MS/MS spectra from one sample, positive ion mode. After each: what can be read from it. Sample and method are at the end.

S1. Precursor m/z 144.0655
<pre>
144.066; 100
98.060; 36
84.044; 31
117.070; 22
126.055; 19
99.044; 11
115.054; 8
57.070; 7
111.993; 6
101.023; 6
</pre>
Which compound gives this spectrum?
Ion formula C6H10NO3+; adduct and structure open. May be an in-source fragment. Retention time: 6.9 min. Energy setting: 40.
Assigned peaks: 57.070: C4H9+ (loss of C2HNO3); 84.044: C4H6NO+ (loss of C2H4O2); 98.060: C5H8NO+ (loss of CH2O2); 99.044: C5H7O2+ (loss of CH3NO); 101.023: C4H5O3+ (loss of C2H5N); 126.055: C6H8NO2+ (loss of H2O); 144.066: C6H10NO3+ (precursor)

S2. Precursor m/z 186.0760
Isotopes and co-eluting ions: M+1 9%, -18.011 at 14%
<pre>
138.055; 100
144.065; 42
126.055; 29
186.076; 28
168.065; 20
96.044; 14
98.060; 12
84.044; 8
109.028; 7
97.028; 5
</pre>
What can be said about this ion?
Ion formula C8H12NO4+; adduct and structure open. May be an in-source fragment. Retention time: 6.9 min. Energy setting: 40.
Assigned peaks: 84.044: C4H6NO+ (loss of C4H6O3); 96.044: C5H6NO+ (loss of C3H6O3); 97.028: C5H5O2+ (loss of C3H7NO2); 98.060: C5H8NO+ (loss of C3H4O3); 109.028: C6H5O2+ (loss of C2H7NO2); 126.055: C6H8NO2+ (loss of C2H4O2); 138.055: C7H8NO2+ (loss of CH4O2); 144.065: C6H10NO3+ (loss of C2H2O); 168.065: C8H10NO3+ (loss of H2O); 186.076: C8H12NO4+ (precursor)

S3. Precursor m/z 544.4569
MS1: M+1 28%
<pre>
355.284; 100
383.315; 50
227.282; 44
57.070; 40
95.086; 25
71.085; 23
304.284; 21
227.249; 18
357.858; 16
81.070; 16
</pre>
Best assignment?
Ion formula C31H62NO6+; adduct and structure open. Likely class: Glycerolipids. Retention time: 6.0 min. Energy setting: 40.
Assigned peaks: 57.070: C4H9+; 71.085: C5H11+; 81.070: C6H9+; 95.086: C7H11+; 304.284: C17H38NO3+; 355.284: C21H39O4+ (loss of C10H23NO2); 383.315: C23H43O4+ (loss of C8H19NO2)

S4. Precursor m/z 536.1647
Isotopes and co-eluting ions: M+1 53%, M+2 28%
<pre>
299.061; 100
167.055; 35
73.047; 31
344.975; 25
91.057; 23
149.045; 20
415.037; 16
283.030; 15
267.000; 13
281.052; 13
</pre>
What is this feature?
No confident match or formula. Retention time: 5.6 min. Energy setting: 40.

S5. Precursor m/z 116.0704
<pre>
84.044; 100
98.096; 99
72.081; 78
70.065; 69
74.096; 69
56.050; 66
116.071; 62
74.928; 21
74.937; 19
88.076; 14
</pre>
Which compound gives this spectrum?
Ion formula C5H10NO2+; adduct and structure open. May be an in-source fragment. Retention time: 6.1 min. Energy setting: 40.
Assigned peaks: 56.050: C3H6N+ (loss of C2H4O2); 70.065: C4H8N+ (loss of CH2O2); 72.081: C4H10N+ (loss of CO2); 84.044: C4H6NO+ (loss of CH4O); 88.076: C4H10NO+ (loss of CO); 116.071: C5H10NO2+ (precursor)

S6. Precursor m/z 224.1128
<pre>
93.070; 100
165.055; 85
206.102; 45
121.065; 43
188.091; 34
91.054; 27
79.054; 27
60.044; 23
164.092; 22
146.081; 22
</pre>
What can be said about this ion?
C8H18NO6+; most likely C8H17NO6 as [M+H]+. No structure assigned. Likely class: Organooxygen compounds. Retention time: 6.8 min. Energy setting: 40.
Assigned peaks: 60.044: C2H6NO+ (loss of C6H12O5); 79.054: C6H7+ (loss of C2H11NO6); 91.054: C7H7+ (loss of CH11NO6); 93.070: C7H9+ (loss of CH9NO6); 146.081: C6H12NO3+ (loss of C2H6O3); 164.092: C6H14NO4+ (loss of C2H4O2); 188.091: C8H14NO4+ (loss of 2 H2O); 206.102: C8H16NO5+ (loss of H2O)
Chance of each structure for C8H17NO6 [M+H]+: N-(1,3,4,5,6-pentahydroxyhexan-2-yl)acetamide, CC(=O)NC(CO)C(O)C(O)C(O)CO (0.23); N-[(2S,3R,4R,5R)-2,3,4,5,6-pentahydroxyhexyl]acetamide, CC(=O)NCC(O)C(O)C(O)C(O)CO (0.11); CC(=O)NCC(O)OC(CO)C(O)CO (0.05); none of these (0.61)

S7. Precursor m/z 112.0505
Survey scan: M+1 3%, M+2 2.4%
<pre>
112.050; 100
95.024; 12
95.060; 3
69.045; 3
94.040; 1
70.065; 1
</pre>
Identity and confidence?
C4H6N3O+; most likely C4H5N3O as [M+H]+. No structure assigned. Retention time: 5.7 min. Energy setting: 40.
Assigned peaks: 69.045: C3H5N2+ (loss of HNCO); 94.040: C4H4N3+ (loss of H2O); 95.024: C4H3N2O+ (loss of NH3); 112.050: C4H6N3O+ (precursor)
Chance of each structure for C4H5N3O [M+H]+: Cytosine, N=c1ccnc(O)[nH]1 (0.14); none of these (0.86)

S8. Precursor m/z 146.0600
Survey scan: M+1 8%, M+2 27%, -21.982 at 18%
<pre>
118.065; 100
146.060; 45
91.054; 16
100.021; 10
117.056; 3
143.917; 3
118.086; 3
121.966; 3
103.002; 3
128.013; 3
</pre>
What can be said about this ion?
Ion formula C9H8NO+; adduct and structure open. May be an in-source fragment. Retention time: 6.8 min. Energy setting: 40.
Assigned peaks: 91.054: C7H7+ (loss of C2HNO); 118.065: C8H8N+ (loss of CO); 146.060: C9H8NO+ (precursor)

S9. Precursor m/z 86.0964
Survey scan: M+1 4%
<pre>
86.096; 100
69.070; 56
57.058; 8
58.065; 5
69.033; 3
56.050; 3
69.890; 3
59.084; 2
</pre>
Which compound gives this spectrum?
Ion formula C5H12N+; adduct and structure open. May be an in-source fragment. Retention time: 6.3 min. Energy setting: 40.
Assigned peaks: 56.050: C3H6N+ (loss of C2H6); 58.065: C3H8N+ (loss of C2H4); 69.070: C5H9+ (loss of NH3); 86.096: C5H12N+ (precursor)

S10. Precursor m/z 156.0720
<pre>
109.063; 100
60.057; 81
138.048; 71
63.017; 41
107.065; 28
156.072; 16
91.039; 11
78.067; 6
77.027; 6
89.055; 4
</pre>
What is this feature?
Not annotated. Retention time: 6.4 min. Energy setting: 40.

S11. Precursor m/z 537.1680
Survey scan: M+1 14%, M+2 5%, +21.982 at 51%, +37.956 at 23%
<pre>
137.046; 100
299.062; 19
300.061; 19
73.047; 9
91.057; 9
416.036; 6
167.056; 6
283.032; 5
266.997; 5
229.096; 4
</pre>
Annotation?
Ion formula C20H25N8O10+; adduct and structure open. Likely class: Purine nucleosides. Retention time: 6.2 min. Energy setting: 40.
Assigned peaks: 137.046: C5H5N4O+; 229.096: C13H13N2O2+; 300.061: C14H10N3O5+
Chance of each structure for C10H12N4O5 [2M+H]+: Inosine, O=c1nc[nH]c2c1ncn2C1OC(CO)C(O)C1O (0.30); Allopurinol riboside, OCC1OC(n2ncc3c(O)ncnc32)C(O)C1O (0.05); none of these (0.65)

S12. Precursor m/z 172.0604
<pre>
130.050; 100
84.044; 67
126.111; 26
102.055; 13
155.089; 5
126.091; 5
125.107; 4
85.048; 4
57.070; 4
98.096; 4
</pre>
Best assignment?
Ion formula C7H10NO4+; adduct and structure open. Retention time: 5.8 min. Energy setting: 40.
Assigned peaks: 84.044: C4H6NO+ (loss of C3H4O3); 102.055: C4H8NO2+ (loss of C3H2O2); 130.050: C5H8NO3+ (loss of C2H2O)

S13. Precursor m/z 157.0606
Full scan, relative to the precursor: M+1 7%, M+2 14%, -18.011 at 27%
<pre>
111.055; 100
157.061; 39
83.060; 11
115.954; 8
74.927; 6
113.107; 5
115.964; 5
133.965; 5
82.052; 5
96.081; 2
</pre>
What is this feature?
C6H9N2O3+; most likely C6H8N2O3 as [M+H]+. No structure assigned. Retention time: 6.1 min. Energy setting: 40.
Assigned peaks: 83.060: C4H7N2+ (loss of C2H2O3); 111.055: C5H7N2O+ (loss of CH2O2); 157.061: C6H9N2O3+ (precursor)
Chance of each structure for C6H8N2O3 [M+H]+: O=C(O)C(O)Cc1c[nH]cn1 (0.35); 2-(5-hydroxy-3-methylimidazol-4-yl)acetic acid, Cn1cnc(O)c1CC(=O)O (0.04); 2-hydroxy-2-(3-methylimidazol-4-yl)acetic acid, Cn1cncc1C(O)C(=O)O (0.04); none of these (0.57)

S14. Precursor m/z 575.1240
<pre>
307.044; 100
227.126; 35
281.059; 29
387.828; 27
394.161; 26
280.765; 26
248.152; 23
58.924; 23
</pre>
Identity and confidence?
Ion formula C20H24KN8O10+; adduct and structure open. Another ion of the same compound would help confirm this. Retention time: 6.3 min. Energy setting: 40.

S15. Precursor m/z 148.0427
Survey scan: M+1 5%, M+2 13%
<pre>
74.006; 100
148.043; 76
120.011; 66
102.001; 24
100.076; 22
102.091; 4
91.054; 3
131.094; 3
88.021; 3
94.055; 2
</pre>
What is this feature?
Ion formula C5H10NO2S+; adduct and structure open. Likely class: Carboxylic acids and derivatives. Retention time: 6.6 min. Energy setting: 40.
Assigned peaks: 74.006: C2H4NS+ (loss of C3H6O2); 100.076: C5H10NO+ (loss of OS); 102.001: C3H4NOS+ (loss of C2H6O); 120.011: C3H6NO2S+ (loss of C2H4); 148.043: C5H10NO2S+ (precursor)

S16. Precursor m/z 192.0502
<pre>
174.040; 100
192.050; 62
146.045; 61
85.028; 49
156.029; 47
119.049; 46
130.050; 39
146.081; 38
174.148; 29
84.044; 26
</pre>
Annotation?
Ion formula C6H10NO6+; adduct and structure open. Retention time: 6.3 min. Energy setting: 40.
Assigned peaks: 84.044: C4H6NO+ (loss of C2H4O5); 85.028: C4H5O2+ (loss of C2H5NO4); 130.050: C5H8NO3+ (loss of CH2O3); 146.045: C5H8NO4+ (loss of CH2O2); 156.029: C6H6NO4+ (loss of 2 H2O); 174.040: C6H8NO5+ (loss of H2O); 192.050: C6H10NO6+ (precursor)

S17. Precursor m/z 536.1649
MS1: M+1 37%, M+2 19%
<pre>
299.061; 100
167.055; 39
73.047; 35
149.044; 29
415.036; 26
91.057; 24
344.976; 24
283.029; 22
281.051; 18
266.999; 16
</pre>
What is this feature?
Unassigned. Retention time: 6.8 min. Energy setting: 40.

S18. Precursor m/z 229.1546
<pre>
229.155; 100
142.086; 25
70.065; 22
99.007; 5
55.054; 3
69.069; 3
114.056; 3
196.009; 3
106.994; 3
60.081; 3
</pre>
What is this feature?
Ion formula C11H21N2O3+; adduct and structure open. Likely class: Carboxylic acids and derivatives. Retention time: 6.1 min. Energy setting: 40.
Assigned peaks: 55.054: C4H7+ (loss of C7H14N2O3); 60.081: C3H10N+ (loss of C8H11NO3); 69.069: C5H9+ (loss of C6H12N2O3); 70.065: C4H8N+ (loss of C7H13NO3); 99.007: C4H3O3+ (loss of C7H18N2); 114.056: C5H8NO2+ (loss of C6H13NO); 142.086: C7H12NO2+ (loss of C4H9NO); 229.155: C11H21N2O3+ (precursor)
Chance of each structure: Tmap, CC(C(=O)N1CCCC1C(=O)[O-])[N+](C)(C)C as [M]+ (0.10); C[N+](C)(C)CCC(=O)N1CCCC1C(=O)O as [M]+ (in silico) (0.03); none of these (0.87)

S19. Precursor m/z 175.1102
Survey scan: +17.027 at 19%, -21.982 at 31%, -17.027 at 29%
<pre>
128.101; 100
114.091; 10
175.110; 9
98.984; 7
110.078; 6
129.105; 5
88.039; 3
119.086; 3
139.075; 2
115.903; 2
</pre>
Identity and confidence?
No annotation. Retention time: 5.5 min. Energy setting: 40.

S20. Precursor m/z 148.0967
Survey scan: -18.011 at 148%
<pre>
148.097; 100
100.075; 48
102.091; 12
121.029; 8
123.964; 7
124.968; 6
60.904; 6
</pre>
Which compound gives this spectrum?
Ion formula C6H14NO3+; adduct and structure open. Retention time: 6.3 min. Energy setting: 40.
Assigned peaks: 100.075: C5H10NO+ (loss of CH4O2); 102.091: C5H12NO+ (loss of CH2O2); 148.097: C6H14NO3+ (precursor)

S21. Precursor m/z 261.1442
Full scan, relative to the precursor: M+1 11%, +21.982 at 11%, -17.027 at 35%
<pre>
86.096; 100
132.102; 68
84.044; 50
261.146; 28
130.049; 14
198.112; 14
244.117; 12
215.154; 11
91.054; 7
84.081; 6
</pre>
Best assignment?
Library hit: gamma-Glutamylleucine; C11H20N2O5; [M+H]+; CC(C)CC(N=C(O)CCC(N)C(=O)O)C(=O)O. A positional isomer or stereoisomer could give the same spectrum. Compound class: Carboxylic acids and derivatives. Retention time: 6.7 min. Energy setting: 40.
Assigned peaks: 84.044: C4H6NO+ (loss of C7H15NO4); 86.096: C5H12N+ (loss of C6H9NO5); 130.049: C5H8NO3+ (loss of C6H13NO2); 132.102: C6H14NO2+ (loss of C5H7NO3); 198.112: C10H16NO3+ (loss of CH5NO2); 244.117: C11H18NO5+ (loss of NH3); 261.146: C11H21N2O5+ (precursor)

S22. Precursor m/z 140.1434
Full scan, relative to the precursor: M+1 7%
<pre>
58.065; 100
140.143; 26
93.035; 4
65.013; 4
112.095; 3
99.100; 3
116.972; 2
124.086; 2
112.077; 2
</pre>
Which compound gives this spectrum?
Ion formula C9H18N+; adduct and structure open. Retention time: 6.7 min. Energy setting: 40.
Assigned peaks: 58.065: C3H8N+ (loss of C6H10); 140.143: C9H18N+ (precursor)

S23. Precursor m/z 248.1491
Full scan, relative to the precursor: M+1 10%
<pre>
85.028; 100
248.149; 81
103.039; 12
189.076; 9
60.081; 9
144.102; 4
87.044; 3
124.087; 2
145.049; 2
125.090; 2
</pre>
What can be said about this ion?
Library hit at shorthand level: CAR 4:0;O | C11H21NO5 | [M+H]+. Belongs to acylcarnitine. Retention time: 6.5 min. Energy setting: 40.
Assigned peaks: 60.081: C3H10N+ (loss of C8H12O5); 85.028: C4H5O2+ (loss of C7H17NO3); 103.039: C4H7O3+ (loss of C7H15NO2); 144.102: C7H14NO2+ (loss of C4H8O3); 189.076: C8H13O5+ (loss of C3H9N); 248.149: C11H22NO5+ (precursor)

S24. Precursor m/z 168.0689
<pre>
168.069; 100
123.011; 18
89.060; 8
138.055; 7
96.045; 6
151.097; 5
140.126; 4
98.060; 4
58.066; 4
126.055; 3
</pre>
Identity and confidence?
Ion formula C5H14NO3S+; adduct and structure open. Another ion of the same compound would help confirm this. Retention time: 6.7 min. Energy setting: 40.
Assigned peaks: 58.066: C3H8N+ (loss of C2H6O3S); 89.060: C4H9O2+ (loss of CH5NOS); 96.045: C5H6NO+ (loss of H8O2S); 98.060: C5H8NO+ (loss of H6O2S); 123.011: C3H7O3S+ (loss of C2H7N); 168.069: C5H14NO3S+ (precursor)

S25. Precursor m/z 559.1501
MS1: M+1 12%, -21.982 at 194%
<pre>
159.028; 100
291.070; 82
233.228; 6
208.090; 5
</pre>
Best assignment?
Ion formula C20H24N8NaO10+; adduct and structure open. Another ion of the same compound would help confirm this. Retention time: 6.2 min. Energy setting: 40.

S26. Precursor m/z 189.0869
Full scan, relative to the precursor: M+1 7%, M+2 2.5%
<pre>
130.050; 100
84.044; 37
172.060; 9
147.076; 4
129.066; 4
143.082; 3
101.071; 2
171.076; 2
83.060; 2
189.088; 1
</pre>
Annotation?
[M+H]+ of Aceglutamide (C7H12N2O4); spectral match. C(CC(N)=O)C(NC(C)=O)C(=O)O. Class: Organic acids and derivatives > Carboxylic acids and derivatives. Retention time: 5.8 min. Energy setting: 40.
Assigned peaks: 83.060: C4H7N2+ (loss of C3H6O4); 84.044: C4H6NO+ (loss of C3H7NO3); 101.071: C4H9N2O+ (loss of C3H4O3); 129.066: C5H9N2O2+ (loss of C2H4O2); 130.050: C5H8NO3+ (loss of C2H5NO); 143.082: C6H11N2O2+ (loss of CH2O2); 147.076: C5H11N2O3+ (loss of C2H2O); 171.076: C7H11N2O3+ (loss of H2O); 172.060: C7H10NO4+ (loss of NH3); 189.088: C7H13N2O4+ (precursor)

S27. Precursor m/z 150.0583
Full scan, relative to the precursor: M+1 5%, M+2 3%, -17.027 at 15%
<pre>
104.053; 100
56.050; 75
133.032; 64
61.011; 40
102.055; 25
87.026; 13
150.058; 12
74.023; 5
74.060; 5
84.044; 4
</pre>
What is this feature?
Neutral formula C5H11NO2S ([M+H]+); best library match Methionine, SMILES CSCCC(N)C(=O)O. Class: Organic acids and derivatives > Carboxylic acids and derivatives. Retention time: 6.6 min. Energy setting: 40.
Assigned peaks: 56.050: C3H6N+ (loss of C2H6O2S); 61.011: C2H5S+ (loss of C3H7NO2); 74.023: C2H4NO2+ (loss of C3H8S); 74.060: C3H8NO+ (loss of C2H4OS); 84.044: C4H6NO+ (loss of CH6OS); 87.026: C4H7S+ (loss of CH5NO2); 102.055: C4H8NO2+ (loss of CH4S); 104.053: C4H10NS+ (loss of CH2O2); 133.032: C5H9O2S+ (loss of NH3); 150.058: C5H12NO2S+ (precursor)

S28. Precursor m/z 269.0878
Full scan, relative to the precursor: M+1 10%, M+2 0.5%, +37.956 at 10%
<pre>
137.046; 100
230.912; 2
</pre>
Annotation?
Ion formula C10H13N4O5+; adduct and structure open. Retention time: 6.3 min. Energy setting: 40.
Assigned peaks: 137.046: C5H5N4O+ (loss of C5H8O4)
Chance of each structure for C10H12N4O5 [M+H]+: Inosine, O=c1nc[nH]c2c1ncn2C1OC(CO)C(O)C1O (0.36); Allopurinol riboside, OCC1OC(n2ncc3c(O)ncnc32)C(O)C1O (0.05); none of these (0.59)

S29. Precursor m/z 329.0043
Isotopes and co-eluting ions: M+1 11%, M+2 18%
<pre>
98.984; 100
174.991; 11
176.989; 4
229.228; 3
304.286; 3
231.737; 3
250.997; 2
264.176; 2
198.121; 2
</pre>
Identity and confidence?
C10H14KN2O4S2+; most likely C10H14N2O4S2 as [M+K]+. No structure assigned. Likely class: Benzene and substituted derivatives. Retention time: 6.2 min. Energy setting: 40.
Assigned peaks: 98.984: C2H4KO2+; 174.991: C6H4KN2O2+ (loss of C4H10O2S2)

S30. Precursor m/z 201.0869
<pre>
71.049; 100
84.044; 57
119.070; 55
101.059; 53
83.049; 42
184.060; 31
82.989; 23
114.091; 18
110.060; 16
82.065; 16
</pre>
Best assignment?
Ion formula C8H13N2O4+; adduct and structure open. Retention time: 6.0 min. Energy setting: 40.
Assigned peaks: 71.049: C4H7O+ (loss of C4H6N2O3); 82.065: C5H8N+ (loss of C3H5NO4); 83.049: C5H7O+ (loss of C3H6N2O3); 84.044: C4H6NO+ (loss of C4H7NO3); 101.059: C5H9O2+ (loss of C3H4N2O2); 110.060: C6H8NO+ (loss of C2H5NO3); 114.091: C6H12NO+ (loss of C2HNO3); 119.070: C5H11O3+ (loss of C3H2N2O); 184.060: C8H10NO4+ (loss of NH3)
Chance of each structure for C8H12N2O4 [M+H]+: 2-amino-5-oxo-5-(prop-2-enoylamino)pentanoic acid, C=CC(=O)NC(=O)CCC(N)C(=O)O (0.06); 5-amino-5-oxo-2-(prop-2-enoylamino)pentanoic acid, C=CC(=O)NC(CCC(N)=O)C(=O)O (0.04); none of these (0.90)

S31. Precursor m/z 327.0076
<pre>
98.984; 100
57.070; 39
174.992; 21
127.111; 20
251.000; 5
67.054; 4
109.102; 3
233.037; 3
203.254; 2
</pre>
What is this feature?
Ion formula C9H19Cl3O4P+; adduct and structure open. Likely class: Organic phosphoric acids and derivatives. Retention time: 6.9 min. Energy setting: 40.
Assigned peaks: 57.070: C4H9+; 67.054: C5H7+; 127.111: C8H15O+ (loss of CH4Cl3O3P)
Chance of each structure for C9H18Cl3O4P [M+H]+: Tris(1-chloro-2-propyl)phosphate, CC(CCl)OP(=O)(OC(C)CCl)OC(C)CCl (0.28); bis(1-chloropropan-2-yl) 2-chloropropyl phosphate, CC(Cl)COP(=O)(OC(C)CCl)OC(C)CCl (0.05); Tris(2-chloropropyl) phosphate, CC(Cl)COP(=O)(OCC(C)Cl)OCC(C)Cl (0.04); none of these (0.63)

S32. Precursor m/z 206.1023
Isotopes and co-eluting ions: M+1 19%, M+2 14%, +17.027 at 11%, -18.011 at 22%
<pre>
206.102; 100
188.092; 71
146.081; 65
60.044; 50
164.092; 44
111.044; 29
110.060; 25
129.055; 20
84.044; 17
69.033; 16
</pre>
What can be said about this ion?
Ion formula C8H16NO5+; adduct and structure open. Likely class: Organooxygen compounds. Retention time: 6.6 min. Energy setting: 40.
Assigned peaks: 60.044: C2H6NO+ (loss of C6H10O4); 69.033: C4H5O+ (loss of C4H11NO4); 84.044: C4H6NO+ (loss of C4H10O4); 110.060: C6H8NO+ (loss of C2H8O4); 111.044: C6H7O2+ (loss of C2H9NO3); 129.055: C6H9O3+ (loss of C2H7NO2); 146.081: C6H12NO3+ (loss of C2H4O2); 164.092: C6H14NO4+ (loss of C2H2O); 188.092: C8H14NO4+ (loss of H2O); 206.102: C8H16NO5+ (precursor)

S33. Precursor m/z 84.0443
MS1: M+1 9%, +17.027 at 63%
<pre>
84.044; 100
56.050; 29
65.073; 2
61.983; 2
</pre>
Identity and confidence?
Ion formula C4H6NO+; adduct and structure open. Retention time: 6.0 min. Energy setting: 40.
Assigned peaks: 56.050: C3H6N+ (loss of CO); 84.044: C4H6NO+ (precursor)
Chance of each structure for C4H5NO [M+H]+: 3-methylideneazetidin-2-one, C=C1CNC1=O (0.08); 3-ethenylaziridin-2-one, C=CC1NC1=O (0.03); none of these (0.89)

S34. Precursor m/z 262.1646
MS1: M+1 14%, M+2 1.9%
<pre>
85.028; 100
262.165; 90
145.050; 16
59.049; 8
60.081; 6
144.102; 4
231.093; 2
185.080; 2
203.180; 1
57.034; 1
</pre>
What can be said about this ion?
Lipid: CAR 5:0;O (C12H23NO5, [M+H]+). The places of the oxygens and of any double bond are not determined. Retention time: 5.9 min. Energy setting: 40.
Assigned peaks: 59.049: C3H7O+; 60.081: C3H10N+; 85.028: C4H5O2+ (loss of C8H19NO3); 145.050: C6H9O4+ (loss of C6H15NO); 262.165: C12H24NO5+ (precursor)

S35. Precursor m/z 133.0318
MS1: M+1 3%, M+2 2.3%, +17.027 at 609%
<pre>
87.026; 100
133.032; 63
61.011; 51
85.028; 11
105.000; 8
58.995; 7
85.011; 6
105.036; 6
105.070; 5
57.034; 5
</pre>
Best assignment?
Ion formula C5H9O2S+; adduct and structure open. Retention time: 6.5 min. Energy setting: 40.
Assigned peaks: 57.034: C3H5O+ (loss of C2H4OS); 58.995: C2H3S+ (loss of C3H6O2); 61.011: C2H5S+ (loss of C3H4O2); 85.011: C4H5S+ (loss of CH4O2); 85.028: C4H5O2+ (loss of CH4S); 87.026: C4H7S+ (loss of CH2O2); 105.000: C3H5O2S+ (loss of C2H4); 105.036: C4H9OS+ (loss of CO); 133.032: C5H9O2S+ (precursor)

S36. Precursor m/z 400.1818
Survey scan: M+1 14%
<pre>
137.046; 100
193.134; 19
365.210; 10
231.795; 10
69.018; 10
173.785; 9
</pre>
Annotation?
No annotation. Retention time: 6.3 min. Energy setting: 40.

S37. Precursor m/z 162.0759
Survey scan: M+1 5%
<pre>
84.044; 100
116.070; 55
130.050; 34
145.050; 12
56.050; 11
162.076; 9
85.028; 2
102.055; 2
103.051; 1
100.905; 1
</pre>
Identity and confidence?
Level 2: Glutamic acid gamma methyl ester | C6H11NO4 | [M+H]+ | C(N)(CCC(=O)OC)C(=O)O. Retention time: 6.2 min. Energy setting: 40.
Assigned peaks: 56.050: C3H6N+ (loss of C3H6O4); 84.044: C4H6NO+ (loss of C2H6O3); 85.028: C4H5O2+ (loss of C2H7NO2); 102.055: C4H8NO2+ from *CCC(N)C(=O)O; 116.070: C5H10NO2+ (loss of CH2O2); 130.050: C5H8NO3+ (loss of CH4O); 145.050: C6H9O4+ (loss of NH3); 162.076: C6H12NO4+ (precursor)

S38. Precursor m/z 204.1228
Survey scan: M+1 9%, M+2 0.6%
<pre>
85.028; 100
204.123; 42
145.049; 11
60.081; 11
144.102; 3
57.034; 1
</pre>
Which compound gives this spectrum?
Ion formula C9H18NO4+; adduct and structure open. Retention time: 6.0 min. Energy setting: 40.
Assigned peaks: 60.081: C3H10N+ (loss of C6H8O4); 85.028: C4H5O2+ (loss of C5H13NO2); 145.049: C6H9O4+ (loss of C3H9N); 204.123: C9H18NO4+ (precursor)

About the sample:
MS platform: Thermo Q Exactive HF-X Orbitrap
Sample: method: data-dependent MS/MS, positive mode; run type: pooled QC; chromatography: HILIC; SeQuant ZIC- pHILIC (150 x 2.1mm,5um); material: Brain
Project: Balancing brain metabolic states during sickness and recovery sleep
